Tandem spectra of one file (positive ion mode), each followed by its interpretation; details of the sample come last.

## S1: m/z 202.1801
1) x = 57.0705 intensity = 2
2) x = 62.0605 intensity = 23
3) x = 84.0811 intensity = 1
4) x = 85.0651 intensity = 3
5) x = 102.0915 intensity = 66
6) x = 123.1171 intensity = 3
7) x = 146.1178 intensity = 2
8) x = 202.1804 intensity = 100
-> [M+H]+ of 4-Hydroxy-1-(2-hydroxyethyl)-2,2,6,6-tetramethylpiperidine (C11H23NO2); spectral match. CC1(C)CC(O)CC(C)(C)N1CCO. tR 0.3 min.
Assigned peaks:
- 62.0605: C2H8NO+ (loss of C9H16O)
- 84.0811: C5H10N+ tetrahydropyridinium (piperidine type)
- 85.0651: C5H9O+ (loss of C6H15NO)
- 102.0915: C5H12NO+ (loss of C6H12O)
- 123.1171: C9H15+ (loss of C2H9NO2)
- 146.1178: C7H16NO2+ (loss of C4H8)
- 202.1804: C11H24NO2+ (precursor)

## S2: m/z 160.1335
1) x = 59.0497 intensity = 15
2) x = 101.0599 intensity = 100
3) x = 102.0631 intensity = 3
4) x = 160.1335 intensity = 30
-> Composition C8H18NO2+; not identified further. tR 0.3 min.
Assigned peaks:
- 59.0497: C3H7O+ (loss of C5H11NO)
- 101.0599: C5H9O2+ (loss of C3H9N)
- 160.1335: C8H18NO2+ (precursor)

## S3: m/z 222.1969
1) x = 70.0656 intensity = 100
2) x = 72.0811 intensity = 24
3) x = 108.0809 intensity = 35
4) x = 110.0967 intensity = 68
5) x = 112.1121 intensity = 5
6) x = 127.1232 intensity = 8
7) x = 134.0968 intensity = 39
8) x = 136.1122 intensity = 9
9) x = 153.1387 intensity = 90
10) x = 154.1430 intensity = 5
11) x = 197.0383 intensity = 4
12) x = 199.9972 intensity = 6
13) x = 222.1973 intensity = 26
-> Composition C13H24N3+; not identified further. tR 0.4 min.
Assigned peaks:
- 70.0656: C4H8N+ (loss of C9H16N2)
- 72.0811: C4H10N+ (loss of C9H14N2)
- 108.0809: C7H10N+ (loss of C6H14N2)
- 110.0967: C7H12N+ (loss of C6H12N2)
- 112.1121: C7H14N+ (loss of C6H10N2)
- 127.1232: C7H15N2+ (loss of C6H9N)
- 134.0968: C9H12N+ (loss of C4H12N2)
- 136.1122: C9H14N+ (loss of C4H10N2)
- 153.1387: C9H17N2+ (loss of C4H7N)
- 222.1973: C13H24N3+ (precursor)

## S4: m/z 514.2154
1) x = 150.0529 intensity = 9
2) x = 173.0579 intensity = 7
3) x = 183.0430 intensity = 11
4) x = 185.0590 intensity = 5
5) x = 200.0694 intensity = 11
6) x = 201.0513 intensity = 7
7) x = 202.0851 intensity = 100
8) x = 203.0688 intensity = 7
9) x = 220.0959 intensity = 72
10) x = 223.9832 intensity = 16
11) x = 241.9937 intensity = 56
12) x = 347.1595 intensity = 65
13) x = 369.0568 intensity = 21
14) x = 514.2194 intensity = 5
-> Unknown. tR 0.4 min.

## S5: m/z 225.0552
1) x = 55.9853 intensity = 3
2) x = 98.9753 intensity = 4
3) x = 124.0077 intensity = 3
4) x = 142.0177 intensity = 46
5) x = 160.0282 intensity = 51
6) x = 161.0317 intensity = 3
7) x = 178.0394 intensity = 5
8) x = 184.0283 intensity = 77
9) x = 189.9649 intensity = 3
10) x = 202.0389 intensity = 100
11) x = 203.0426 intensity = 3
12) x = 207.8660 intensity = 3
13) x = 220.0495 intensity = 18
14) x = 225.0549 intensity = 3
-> Not annotated. tR 0.4 min.

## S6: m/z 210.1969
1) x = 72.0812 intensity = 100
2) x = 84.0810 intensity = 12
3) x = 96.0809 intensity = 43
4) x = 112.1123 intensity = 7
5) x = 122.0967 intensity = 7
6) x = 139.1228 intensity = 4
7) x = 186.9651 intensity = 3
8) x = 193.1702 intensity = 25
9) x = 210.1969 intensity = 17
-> Likely formula C12H23N3 ([M+H]+, ion C12H24N3+). tR 0.4 min.
Assigned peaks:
- 72.0812: C4H10N+ (loss of C8H14N2)
- 84.0810: C5H10N+ (loss of C7H14N2)
- 96.0809: C6H10N+ (loss of C6H14N2)
- 112.1123: C7H14N+ (loss of C5H10N2)
- 122.0967: C8H12N+ (loss of C4H12N2)
- 139.1228: C8H15N2+ (loss of C4H9N)
- 193.1702: C12H21N2+ (loss of NH3)
- 210.1969: C12H24N3+ (precursor)

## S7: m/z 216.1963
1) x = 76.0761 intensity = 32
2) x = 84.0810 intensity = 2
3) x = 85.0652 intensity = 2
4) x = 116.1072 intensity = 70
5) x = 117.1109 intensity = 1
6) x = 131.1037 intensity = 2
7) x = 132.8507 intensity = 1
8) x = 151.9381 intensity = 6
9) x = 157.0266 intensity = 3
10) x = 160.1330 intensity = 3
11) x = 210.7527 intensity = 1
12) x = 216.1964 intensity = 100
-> Likely formula C12H25NO2 ([M+H]+, ion C12H26NO2+). tR 0.5 min.
Chance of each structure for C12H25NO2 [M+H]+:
- 1-(2-hydroxypropyl)-2,2,6,6-tetramethylpiperidin-4-ol, CC(O)CN1C(C)(C)CC(O)CC1(C)C: 30%
- 1-(3-hydroxypropyl)-2,2,6,6-tetramethylpiperidin-4-ol, CC1(C)CC(O)CC(C)(C)N1CCCO (in silico): 8%
- 1-(2-methoxyethyl)-2,2,6,6-tetramethylpiperidin-4-ol, COCCN1C(C)(C)CC(O)CC1(C)C: 4%
- not listed: 58%
Assigned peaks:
- 76.0761: C3H10NO+ (loss of C9H16O)
- 116.1072: C6H14NO+ (loss of C6H12O)
- 216.1964: C12H26NO2+ (precursor)

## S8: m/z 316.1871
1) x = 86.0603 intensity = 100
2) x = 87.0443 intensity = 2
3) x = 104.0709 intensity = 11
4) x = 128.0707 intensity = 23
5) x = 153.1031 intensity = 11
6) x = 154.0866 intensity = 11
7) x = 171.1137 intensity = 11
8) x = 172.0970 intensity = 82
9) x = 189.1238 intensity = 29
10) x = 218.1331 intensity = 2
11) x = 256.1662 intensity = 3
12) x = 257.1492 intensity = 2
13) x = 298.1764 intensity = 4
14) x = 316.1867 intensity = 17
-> Ion C14H26N3O5+; neutral C14H25N3O5, RDBE 4; structure open. tR 0.7 min.
Assigned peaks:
- 86.0603: C4H8NO+
- 104.0709: C4H10NO2+
- 128.0707: C6H10NO2+ (loss of C8H16N2O3)
- 153.1031: C8H13N2O+ (loss of C6H13NO4)
- 154.0866: C8H12NO2+ (loss of C6H14N2O3)
- 171.1137: C8H15N2O2+ (loss of C6H11NO3)
- 172.0970: C8H14NO3+ (loss of C6H12N2O2)
- 189.1238: C8H17N2O3+ (loss of C6H9NO2)
- 316.1867: C14H26N3O5+ (precursor)

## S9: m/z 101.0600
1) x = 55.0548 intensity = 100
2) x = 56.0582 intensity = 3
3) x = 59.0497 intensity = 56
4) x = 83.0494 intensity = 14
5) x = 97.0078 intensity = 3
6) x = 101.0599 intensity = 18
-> Likely formula C5H8O2 ([M+H]+, ion C5H9O2+). Class: Lactones. tR 0.8 min.
Chance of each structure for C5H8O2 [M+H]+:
- 5-valerolactone, O=C1CCCCO1: 47%
- pent-2-enoic acid, CCC=CC(=O)O: 9%
- 4-ethyloxetan-2-one, CCC1CC(=O)O1: 5%
- not listed: 39%
Assigned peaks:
- 55.0548: C4H7+ (loss of CH2O2)
- 59.0497: C3H7O+ (loss of C2H2O)
- 83.0494: C5H7O+ (loss of H2O)
- 101.0599: C5H9O2+ (precursor)

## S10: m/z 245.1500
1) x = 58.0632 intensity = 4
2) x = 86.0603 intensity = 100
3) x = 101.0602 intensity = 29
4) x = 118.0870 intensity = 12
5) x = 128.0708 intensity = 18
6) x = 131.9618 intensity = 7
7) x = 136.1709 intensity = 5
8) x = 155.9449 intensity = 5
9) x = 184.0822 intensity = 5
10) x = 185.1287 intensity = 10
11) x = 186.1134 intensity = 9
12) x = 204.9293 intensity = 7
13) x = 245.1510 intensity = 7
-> Likely formula C11H20N2O4 ([M+H]+, ion C11H21N2O4+). tR 1.3 min.
Assigned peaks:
- 86.0603: C4H8NO+ (loss of C7H13NO3)
- 101.0602: C5H9O2+ (loss of C6H12N2O2)
- 118.0870: C5H12NO2+ (loss of C6H9NO2)
- 128.0708: C6H10NO2+ (loss of C5H11NO2)
- 185.1287: C9H17N2O2+ (loss of C2H4O2)
- 186.1134: C9H16NO3+ (loss of C2H5NO)
- 245.1510: C11H21N2O4+ (precursor)

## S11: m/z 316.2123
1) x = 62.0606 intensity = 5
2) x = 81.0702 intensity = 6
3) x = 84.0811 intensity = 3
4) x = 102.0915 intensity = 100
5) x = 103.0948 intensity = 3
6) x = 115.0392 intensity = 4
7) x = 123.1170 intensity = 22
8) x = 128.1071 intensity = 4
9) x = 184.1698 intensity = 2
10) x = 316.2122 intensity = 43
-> Likely formula C16H29NO5 ([M+H]+, ion C16H30NO5+). Class: Fatty Acyls. tR 2.1 min.
Chance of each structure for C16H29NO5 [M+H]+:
- COC(=O)CCC(=O)OCCN1C(C)(C)CC(O)CC1(C)C: 11%
- CC1(C)CC(OC(=O)CCCC(=O)O)CC(C)(C)N1CCO (in silico): 3%
- COC(=O)CCC(=O)OC1CC(C)(C)N(CCO)C(C)(C)C1 (in silico): 3%
- not listed: 83%
Assigned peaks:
- 62.0606: C2H8NO+
- 81.0702: C6H9+
- 102.0915: C5H12NO+
- 123.1170: C9H15+ (loss of C7H15NO5)
- 316.2122: C16H30NO5+ (precursor)

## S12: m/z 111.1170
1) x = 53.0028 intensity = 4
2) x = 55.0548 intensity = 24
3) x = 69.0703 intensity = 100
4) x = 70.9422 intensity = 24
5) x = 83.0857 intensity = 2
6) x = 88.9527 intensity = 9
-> Composition C8H15+; not identified further. tR 2.2 min.
Assigned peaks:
- 55.0548: C4H7+ (loss of C4H8)
- 69.0703: C5H9+ (loss of C3H6)

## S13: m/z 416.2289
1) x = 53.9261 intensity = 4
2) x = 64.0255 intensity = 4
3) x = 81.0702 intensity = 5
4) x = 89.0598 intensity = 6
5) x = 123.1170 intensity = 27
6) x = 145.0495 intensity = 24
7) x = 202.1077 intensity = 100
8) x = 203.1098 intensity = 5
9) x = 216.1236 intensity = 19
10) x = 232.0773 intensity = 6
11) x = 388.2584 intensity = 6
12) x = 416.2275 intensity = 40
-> Likely formula C20H33NO8 ([M+H]+, ion C20H34NO8+). tR 2.7 min.
Chance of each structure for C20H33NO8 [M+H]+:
- COC(=O)CCC(=O)OC1CC(C)(C)N(CCOC(=O)CCC(=O)O)C(C)(C)C1 (in silico): 21%
- not listed: 79%
Assigned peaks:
- 81.0702: C6H9+
- 89.0598: C4H9O2+
- 123.1170: C9H15+
- 145.0495: C6H9O4+
- 202.1077: C9H16NO4+
- 216.1236: C10H18NO4+
- 416.2275: C20H34NO8+ (precursor)

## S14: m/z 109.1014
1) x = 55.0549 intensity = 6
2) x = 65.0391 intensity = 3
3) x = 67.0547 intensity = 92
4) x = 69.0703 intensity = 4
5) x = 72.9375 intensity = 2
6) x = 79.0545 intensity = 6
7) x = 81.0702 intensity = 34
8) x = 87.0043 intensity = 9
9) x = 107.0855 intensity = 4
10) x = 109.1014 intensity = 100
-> Composition C8H13+; not identified further. tR 2.7 min.
Assigned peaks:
- 55.0549: C4H7+ (loss of C4H6)
- 67.0547: C5H7+ (loss of C3H6)
- 69.0703: C5H9+ (loss of C3H4)
- 79.0545: C6H7+ (loss of C2H6)
- 81.0702: C6H9+ (loss of C2H4)
- 109.1014: C8H13+ (precursor)

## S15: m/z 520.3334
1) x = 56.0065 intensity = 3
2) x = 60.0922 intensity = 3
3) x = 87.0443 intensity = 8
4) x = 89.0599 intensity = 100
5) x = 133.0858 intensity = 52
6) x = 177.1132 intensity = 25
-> undecaethylene glycol, OCCOCCOCCOCCOCCOCCOCCOCCOCCOCCOCCO; C22H46O12, [M+NH4]+. No standard was run. Class: Organooxygen compounds. tR 2.9 min.
Chance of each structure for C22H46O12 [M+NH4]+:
- undecaethylene glycol, OCCOCCOCCOCCOCCOCCOCCOCCOCCOCCOCCO: 96%
- not listed: 4%
Assigned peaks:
- 87.0443: C4H7O2+
- 89.0599: C4H9O2+ (*CCOCCO)
- 133.0858: C6H13O3+ (*CCOCCOCCO)
- 177.1132: C8H17O4+ (*CCOCCOCCOCCO)

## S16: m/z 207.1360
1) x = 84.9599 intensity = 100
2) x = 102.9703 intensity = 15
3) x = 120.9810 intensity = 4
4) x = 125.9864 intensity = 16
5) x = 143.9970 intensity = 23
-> Not annotated. tR 4.2 min.

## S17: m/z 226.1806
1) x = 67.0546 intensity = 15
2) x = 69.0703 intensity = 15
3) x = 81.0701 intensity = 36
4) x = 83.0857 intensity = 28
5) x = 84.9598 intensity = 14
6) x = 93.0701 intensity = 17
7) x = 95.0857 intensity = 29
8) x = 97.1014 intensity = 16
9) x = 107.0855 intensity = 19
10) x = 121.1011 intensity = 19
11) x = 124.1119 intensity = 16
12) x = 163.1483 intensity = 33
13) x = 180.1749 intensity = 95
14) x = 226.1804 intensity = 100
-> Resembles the [M+H-H2O]+ spectrum of FA 13:1;O2 (m/z 227.1642); the precursor differs by +HN -O. That gives C13H24NO2+. Most simply O replaced by NH (such as acid to amide), position undetermined. Treat the relationship as a lead only. tR 4.3 min.
Assigned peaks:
- 67.0546: C5H7+ (loss of C8H17NO2)
- 69.0703: C5H9+ (loss of C8H15NO2)
- 81.0701: C6H9+ (loss of C7H15NO2)
- 83.0857: C6H11+ (loss of C7H13NO2)
- 93.0701: C7H9+ (loss of C6H15NO2)
- 95.0857: C7H11+ (loss of C6H13NO2)
- 97.1014: C7H13+ (loss of C6H11NO2)
- 107.0855: C8H11+ (loss of C5H13NO2)
- 121.1011: C9H13+ (loss of C4H11NO2)
- 124.1119: C8H14N+ (loss of C5H10O2)
- 163.1483: C12H19+ (loss of CH5NO2)
- 180.1749: C12H22N+ (loss of CH2O2)
- 226.1804: C13H24NO2+ (precursor)

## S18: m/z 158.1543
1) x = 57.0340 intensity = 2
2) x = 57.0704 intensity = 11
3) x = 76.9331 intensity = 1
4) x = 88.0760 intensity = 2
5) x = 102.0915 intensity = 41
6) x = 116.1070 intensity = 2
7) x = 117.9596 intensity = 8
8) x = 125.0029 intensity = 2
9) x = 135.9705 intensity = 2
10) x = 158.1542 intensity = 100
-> Likely formula C9H19NO ([M+H]+, ion C9H20NO+). tR 4.6 min.
Assigned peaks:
- 57.0340: C3H5O+ (loss of C6H15N)
- 57.0704: C4H9+ (loss of C5H11NO)
- 88.0760: C4H10NO+ (loss of C5H10)
- 102.0915: C5H12NO+ (loss of C4H8)
- 116.1070: C6H14NO+ (loss of C3H6)
- 158.1542: C9H20NO+ (precursor)

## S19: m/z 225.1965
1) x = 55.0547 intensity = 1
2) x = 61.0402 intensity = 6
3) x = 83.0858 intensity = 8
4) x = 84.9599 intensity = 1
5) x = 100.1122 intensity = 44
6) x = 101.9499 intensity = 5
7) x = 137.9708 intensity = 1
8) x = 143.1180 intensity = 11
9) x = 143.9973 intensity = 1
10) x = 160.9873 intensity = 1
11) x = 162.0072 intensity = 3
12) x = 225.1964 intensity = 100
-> Dicyclohexylurea, O=C(NC1CCCCC1)NC1CCCCC1; C13H24N2O, [M+H]+. No standard was run. Class: Organic carbonic acids and derivatives. tR 4.8 min.
Chance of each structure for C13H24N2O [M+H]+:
- Dicyclohexylurea, O=C(NC1CCCCC1)NC1CCCCC1: 97%
- not listed: 3%
Assigned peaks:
- 83.0858: C6H11+ (*C1CCCCC1)
- 100.1122: C6H14N+ (*NC1CCCCC1)
- 143.1180: C7H15N2O+ (*NC(=O)NC1CCCCC1)
- 225.1964: C13H25N2O+ (precursor)

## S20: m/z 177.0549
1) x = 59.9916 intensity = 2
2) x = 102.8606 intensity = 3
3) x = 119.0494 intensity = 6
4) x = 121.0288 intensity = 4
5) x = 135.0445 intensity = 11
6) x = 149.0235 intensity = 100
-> Composition C10H9O3+; not identified further. tR 5.0 min.
Assigned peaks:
- 119.0494: C8H7O+ (loss of C2H2O2)
- 135.0445: C8H7O2+ (loss of C2H2O)
- 149.0235: C8H5O3+ (loss of C2H4)

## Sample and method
MS platform: Q Exactive
Sample: method: C18 reversed-phase UHPLC, Q Exactive, LC-MS/MS; material: Sigma chemical standard mixture; run type: standard
Title: ONR - Primary - Standards
